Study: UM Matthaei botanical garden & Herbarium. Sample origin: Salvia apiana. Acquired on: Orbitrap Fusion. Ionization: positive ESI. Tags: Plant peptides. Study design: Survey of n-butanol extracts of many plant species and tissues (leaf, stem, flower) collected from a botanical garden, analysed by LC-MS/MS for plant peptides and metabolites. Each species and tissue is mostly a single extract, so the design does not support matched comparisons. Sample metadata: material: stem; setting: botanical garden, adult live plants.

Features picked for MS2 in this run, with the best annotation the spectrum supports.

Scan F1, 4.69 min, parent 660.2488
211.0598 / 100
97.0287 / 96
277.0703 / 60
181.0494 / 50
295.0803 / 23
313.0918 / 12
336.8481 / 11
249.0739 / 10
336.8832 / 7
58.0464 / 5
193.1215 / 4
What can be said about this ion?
Ion C29H42NO16+, likely [M+NH4]+ of C29H38O16; structure open. Likely class: Tannins. (p = 0.98).
Peak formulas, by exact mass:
- 313.0918 C14H17O8+
- 295.0803 C14H15O7+
- 277.0703 C14H13O6+
- 211.0598 C10H11O5+
- 193.1215 C12H17O2+
- 181.0494 C9H9O4+
- 97.0287 C5H5O2+
Ranked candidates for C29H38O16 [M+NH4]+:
- COc1cc(CCOC2OC(COC3OCC(O)(COC(=O)c4cc(OC)c(O)c(OC)c4)C3O)C(O)C(O)C2O)ccc1O (in silico), p=0.19
- COc1cc(CCO)ccc1OC1OC(COC2OCC(O)(COC(=O)c3cc(OC)c(O)c(OC)c3)C2O)C(O)C(O)C1O (in silico), p=0.03
- not listed, p=0.78

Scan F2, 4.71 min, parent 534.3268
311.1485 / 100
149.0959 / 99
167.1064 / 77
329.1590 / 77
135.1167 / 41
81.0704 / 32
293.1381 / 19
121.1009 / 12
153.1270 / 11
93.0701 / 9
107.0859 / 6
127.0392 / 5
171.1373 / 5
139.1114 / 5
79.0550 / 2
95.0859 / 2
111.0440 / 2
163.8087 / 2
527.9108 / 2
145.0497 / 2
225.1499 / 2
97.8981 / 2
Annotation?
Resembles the [M+NH4]+ spectrum of Cuniloside (CC(C)(O)C1CC=C(C(=O)OCC2OC(OC(=O)C3=CCC(C(C)(C)O)CC3)C(O)C(O)C2O)CC1, m/z 530.2960); the precursor differs by +H4. Likely C26H44O10, observed as [M+NH4]+. Likely change: four more hydrogens. The scaffold is a hypothesis.
Peak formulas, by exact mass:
- 329.1590 C16H25O7+
- 293.1381 C16H21O5+
- 171.1373 C10H19O2+
- 167.1064 C10H15O2+
- 153.1270 C10H17O+
- 149.0959 C10H13O+
- 145.0497 C6H9O4+
- 139.1114 C9H15O+
- 135.1167 C10H15+
- 127.0392 C6H7O3+
- 121.1009 C9H13+
- 111.0440 C6H7O2+
- 107.0859 C8H11+
- 95.0859 C7H11+
- 93.0701 C7H9+
- 81.0704 C6H9+
- 79.0550 C6H7+

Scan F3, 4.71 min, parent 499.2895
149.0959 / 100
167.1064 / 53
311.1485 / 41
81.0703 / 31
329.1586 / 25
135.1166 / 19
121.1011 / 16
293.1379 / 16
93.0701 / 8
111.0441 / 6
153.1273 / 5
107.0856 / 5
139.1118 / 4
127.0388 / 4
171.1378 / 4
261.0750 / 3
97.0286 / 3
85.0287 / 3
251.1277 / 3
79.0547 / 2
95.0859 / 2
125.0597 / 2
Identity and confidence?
The ion is C26H43O9+. (p = 0.94).
Peak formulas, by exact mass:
- 329.1586 C16H25O7+
- 311.1485 C16H23O6+
- 293.1379 C16H21O5+
- 167.1064 C10H15O2+
- 153.1273 C10H17O+
- 149.0959 C10H13O+
- 139.1118 C9H15O+
- 135.1166 C10H15+
- 121.1011 C9H13+
- 111.0441 C6H7O2+
- 107.0856 C8H11+
- 93.0701 C7H9+
- 81.0703 C6H9+

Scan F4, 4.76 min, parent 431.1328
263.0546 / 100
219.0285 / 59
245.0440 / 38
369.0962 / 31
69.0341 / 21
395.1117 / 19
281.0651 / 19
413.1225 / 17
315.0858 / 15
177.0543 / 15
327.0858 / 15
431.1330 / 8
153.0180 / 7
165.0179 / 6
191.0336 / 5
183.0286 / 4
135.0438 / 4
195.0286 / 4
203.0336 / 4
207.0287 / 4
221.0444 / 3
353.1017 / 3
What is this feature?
The ion is C22H23O9+. Likely class: Flavonoids. (p = 0.99).
Peak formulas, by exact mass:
- 431.1330 precursor
- 413.1225 C22H21O8+
- 395.1117 C22H19O7+
- 369.0962 C20H17O7+
- 327.0858 C18H15O6+
- 315.0858 C17H15O6+
- 281.0651 C13H13O7+
- 263.0546 C13H11O6+
- 245.0440 C13H9O5+
- 219.0285 C11H7O5+
- 191.0336 C10H7O4+
- 183.0286 C8H7O5+
- 177.0543 C10H9O3+
- 165.0179 C8H5O4+
- 153.0180 C7H5O4+
- 69.0341 C4H5O+

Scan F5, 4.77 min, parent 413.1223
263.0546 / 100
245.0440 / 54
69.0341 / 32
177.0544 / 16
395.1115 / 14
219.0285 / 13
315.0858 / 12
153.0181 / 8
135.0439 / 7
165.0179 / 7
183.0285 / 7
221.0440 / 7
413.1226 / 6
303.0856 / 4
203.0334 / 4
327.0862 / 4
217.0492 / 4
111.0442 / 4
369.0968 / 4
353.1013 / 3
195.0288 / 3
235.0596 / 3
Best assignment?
The ion is C22H21O8+. (p = 0.98) May be an in-source fragment of F4.
Peak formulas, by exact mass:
- 413.1226 precursor
- 395.1115 C22H19O7+
- 327.0862 C18H15O6+
- 315.0858 C17H15O6+
- 303.0856 C16H15O6+
- 263.0546 C13H11O6+
- 245.0440 C13H9O5+
- 221.0440 C11H9O5+
- 219.0285 C11H7O5+
- 203.0334 C11H7O4+
- 183.0285 C8H7O5+
- 177.0544 C10H9O3+
- 165.0179 C8H5O4+
- 153.0181 C7H5O4+
- 135.0439 C8H7O2+
- 69.0341 C4H5O+

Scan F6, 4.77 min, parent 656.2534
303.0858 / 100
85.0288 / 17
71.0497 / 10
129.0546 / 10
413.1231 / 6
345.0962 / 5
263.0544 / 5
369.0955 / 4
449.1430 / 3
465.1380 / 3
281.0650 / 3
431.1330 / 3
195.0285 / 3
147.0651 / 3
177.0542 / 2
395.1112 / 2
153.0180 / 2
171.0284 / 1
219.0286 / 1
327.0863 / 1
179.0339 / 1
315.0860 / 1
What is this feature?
Ion C30H42NO15+, likely [M+NH4]+ of C30H38O15; structure open. (p = 0.99).
Peak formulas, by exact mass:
- 345.0962 C18H17O7+
- 303.0858 C16H15O6+
- 263.0544 C13H11O6+
- 129.0546 C6H9O3+
- 85.0288 C4H5O2+
- 71.0497 C4H7O+

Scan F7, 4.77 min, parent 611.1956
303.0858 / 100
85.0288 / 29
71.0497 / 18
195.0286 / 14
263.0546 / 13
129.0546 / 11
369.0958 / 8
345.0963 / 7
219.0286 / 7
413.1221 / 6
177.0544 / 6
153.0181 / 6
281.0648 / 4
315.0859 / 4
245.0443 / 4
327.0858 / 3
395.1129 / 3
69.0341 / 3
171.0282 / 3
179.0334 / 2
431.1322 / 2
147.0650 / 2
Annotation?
Neohesperidin, COc1ccc(C2CC(=O)c3c(O)cc(OC4OC(CO)C(O)C(O)C4OC4OC(C)C(O)C(O)C4O)cc3O2)cc1O or a close isomer (C28H34O15, [M+H]+). Likely class: Flavonoids. (p = 1.00).
Peak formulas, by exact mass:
- 413.1221 C22H21O8+
- 369.0958 C20H17O7+
- 345.0963 C18H17O7+
- 315.0859 C17H15O6+
- 303.0858 C16H15O6+
- 281.0648 C13H13O7+
- 263.0546 C13H11O6+
- 219.0286 C11H7O5+
- 195.0286 C9H7O5+
- 177.0544 C10H9O3+
- 153.0181 C7H5O4+
- 129.0546 C6H9O3+
- 85.0288 C4H5O2+
- 71.0497 C4H7O+
Ranked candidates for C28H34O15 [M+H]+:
- Hesperidin, COc1ccc(C2CC(=O)c3c(O)cc(OC4OC(COC5OC(C)C(O)C(O)C5O)C(O)C(O)C4O)cc3O2)cc1O, p=0.30
- Neohesperidin, COc1ccc(C2CC(=O)c3c(O)cc(OC4OC(CO)C(O)C(O)C4OC4OC(C)C(O)C(O)C4O)cc3O2)cc1O, p=0.18
- Clematin, COc1cc(C2CC(=O)c3c(O)cc(OC4OC(COC5OC(C)C(O)C(O)C5O)C(O)C(O)C4O)cc3O2)ccc1O, p=0.04
- not listed, p=0.48

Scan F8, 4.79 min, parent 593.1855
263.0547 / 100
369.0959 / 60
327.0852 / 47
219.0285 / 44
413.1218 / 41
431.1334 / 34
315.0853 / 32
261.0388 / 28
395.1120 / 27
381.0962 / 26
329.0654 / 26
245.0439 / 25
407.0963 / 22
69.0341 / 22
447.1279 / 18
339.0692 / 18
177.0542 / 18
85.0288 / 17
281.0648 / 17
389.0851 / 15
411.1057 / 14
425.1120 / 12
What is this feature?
The ion is C28H33O14+. (p = 1.00).
Peak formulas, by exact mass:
- 447.1279 C22H23O10+
- 431.1334 C22H23O9+
- 413.1218 C22H21O8+
- 411.1057 C22H19O8+
- 407.0963 C19H19O10+
- 395.1120 C22H19O7+
- 389.0851 C19H17O9+
- 381.0962 C21H17O7+
- 369.0959 C20H17O7+
- 339.0692 C15H15O9+
- 329.0654 C17H13O7+
- 327.0852 C18H15O6+
- 315.0853 C17H15O6+
- 281.0648 C13H13O7+
- 263.0547 C13H11O6+
- 261.0388 C13H9O6+
- 245.0439 C13H9O5+
- 219.0285 C11H7O5+
- 177.0542 C10H9O3+
- 85.0288 C4H5O2+
- 69.0341 C4H5O+

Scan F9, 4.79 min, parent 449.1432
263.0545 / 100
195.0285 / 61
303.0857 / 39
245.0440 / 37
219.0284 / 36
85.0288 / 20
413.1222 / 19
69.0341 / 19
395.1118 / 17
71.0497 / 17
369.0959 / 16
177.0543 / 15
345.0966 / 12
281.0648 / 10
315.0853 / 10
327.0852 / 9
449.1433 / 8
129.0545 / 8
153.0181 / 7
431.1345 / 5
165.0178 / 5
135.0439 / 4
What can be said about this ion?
Ion C22H25O10+, likely [M+H]+ of C22H24O10; structure open. Likely class: Flavonoids. (p = 0.99).
Peak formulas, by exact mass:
- 449.1433 precursor
- 431.1345 C22H23O9+
- 413.1222 C22H21O8+
- 395.1118 C22H19O7+
- 369.0959 C20H17O7+
- 345.0966 C18H17O7+
- 327.0852 C18H15O6+
- 315.0853 C17H15O6+
- 303.0857 C16H15O6+
- 281.0648 C13H13O7+
- 263.0545 C13H11O6+
- 245.0440 C13H9O5+
- 219.0284 C11H7O5+
- 195.0285 C9H7O5+
- 177.0543 C10H9O3+
- 165.0178 C8H5O4+
- 153.0181 C7H5O4+
- 129.0545 C6H9O3+
- 85.0288 C4H5O2+
- 71.0497 C4H7O+
- 69.0341 C4H5O+

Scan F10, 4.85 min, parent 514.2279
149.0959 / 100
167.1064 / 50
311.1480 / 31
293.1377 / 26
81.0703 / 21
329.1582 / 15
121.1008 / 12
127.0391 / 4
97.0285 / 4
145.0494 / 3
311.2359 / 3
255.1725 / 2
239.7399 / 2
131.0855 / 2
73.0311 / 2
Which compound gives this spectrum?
Ion C24H36NO11+, likely [M+NH4]+ of C24H32O11; structure open. Likely class: Tannins. (p = 0.99).
Peak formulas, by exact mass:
- 329.1582 C16H25O7+
- 311.1480 C16H23O6+
- 293.1377 C16H21O5+
- 167.1064 C10H15O2+
- 149.0959 C10H13O+
- 127.0391 C6H7O3+
- 121.1008 C9H13+
- 97.0285 C5H5O2+
- 81.0703 C6H9+
Ranked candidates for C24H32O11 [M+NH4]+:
- COc1cc(C(=O)O)ccc1OC1OC(COC(=O)C2=CCC(C(C)(C)O)CC2)C(O)C(O)C1O (in silico), p=0.17
- not listed, p=0.83

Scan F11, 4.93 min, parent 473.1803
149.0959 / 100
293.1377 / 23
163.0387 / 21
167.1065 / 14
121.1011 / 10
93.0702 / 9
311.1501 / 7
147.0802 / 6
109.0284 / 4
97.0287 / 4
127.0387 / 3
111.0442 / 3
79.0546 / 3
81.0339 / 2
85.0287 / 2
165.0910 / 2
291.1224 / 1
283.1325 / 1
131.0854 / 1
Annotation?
Tentative composition C25H29O9+. (p = 0.86).
Peak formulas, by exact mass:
- 311.1501 C16H23O6+
- 293.1377 C16H21O5+
- 167.1065 C10H15O2+
- 163.0387 C9H7O3+
- 149.0959 C10H13O+
- 147.0802 C10H11O+
- 121.1011 C9H13+
- 109.0284 C6H5O2+
- 97.0287 C5H5O2+
- 93.0702 C7H9+

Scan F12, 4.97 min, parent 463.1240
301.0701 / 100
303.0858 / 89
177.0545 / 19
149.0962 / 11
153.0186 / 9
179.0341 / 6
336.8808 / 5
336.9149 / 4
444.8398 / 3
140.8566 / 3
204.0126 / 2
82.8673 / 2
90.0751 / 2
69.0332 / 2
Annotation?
The ion is C22H23O11+. (p = 0.99).
Peak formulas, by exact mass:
- 303.0858 C16H15O6+
- 301.0701 C16H13O6+
- 179.0341 C9H7O4+
- 177.0545 C10H9O3+
- 153.0186 C7H5O4+
- 149.0962 C10H13O+
